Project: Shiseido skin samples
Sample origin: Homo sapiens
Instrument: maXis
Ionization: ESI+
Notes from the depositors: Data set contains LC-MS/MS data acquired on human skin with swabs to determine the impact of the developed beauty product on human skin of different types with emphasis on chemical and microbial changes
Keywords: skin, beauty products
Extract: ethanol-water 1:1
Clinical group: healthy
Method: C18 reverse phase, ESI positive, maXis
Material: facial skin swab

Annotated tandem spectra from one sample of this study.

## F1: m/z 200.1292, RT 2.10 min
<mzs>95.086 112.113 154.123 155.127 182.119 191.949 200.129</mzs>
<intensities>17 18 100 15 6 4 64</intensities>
<annotation>"C7H11+" "C7H14N+" "C9H16NO+" "" "C10H16NO2+" "" "C10H18NO3+ (precursor)"</annotation>
Annotation: Likely formula C10H17NO3 ([M+H]+, ion C10H18NO3+). Class: Carboxylic acids and derivatives. Confidence 0.97.
Possible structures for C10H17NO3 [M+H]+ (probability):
- 4-(acetamidomethyl)cyclohexane-1-carboxylic acid, CC(=O)NCC1CCC(C(=O)O)CC1, p=0.27
- 1-acetamido-4-methylcyclohexane-1-carboxylic acid, CC(=O)NC1(C(=O)O)CCC(C)CC1, p=0.07
- 2-acetamido-2-cyclohexylacetic acid, CC(=O)NC(C(=O)O)C1CCCCC1, p=0.06
- none of these, p=0.60

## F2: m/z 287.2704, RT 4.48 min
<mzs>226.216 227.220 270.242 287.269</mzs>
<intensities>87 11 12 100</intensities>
<annotation>"C14H28NO+" "" "C16H32NO2+" "C16H35N2O2+ (precursor)"</annotation>
Annotation: Likely formula C16H34N2O2 ([M+H]+, ion C16H35N2O2+). Confidence 0.99.
Possible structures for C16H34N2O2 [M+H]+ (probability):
- N-[2-(2-hydroxyethylamino)ethyl]dodecanamide, CCCCCCCCCCCC(=O)NCCNCCO, p=0.47
- N-(2-aminoethyl)-N-(2-hydroxyethyl)dodecanamide, CCCCCCCCCCCC(=O)N(CCN)CCO, p=0.05
- none of these, p=0.48

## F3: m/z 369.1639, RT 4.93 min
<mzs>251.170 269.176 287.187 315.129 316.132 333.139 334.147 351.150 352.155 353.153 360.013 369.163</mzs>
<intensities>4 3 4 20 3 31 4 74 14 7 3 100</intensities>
<annotation>"" "" "" "C21H16FN2+" "" "C21H18FN2O+" "" "C21H20FN2O2+" "" "" "" "C21H22FN2O3+ (precursor)"</annotation>
Annotation: Precursor ion composition C21H22FN2O3+; no structure assigned.
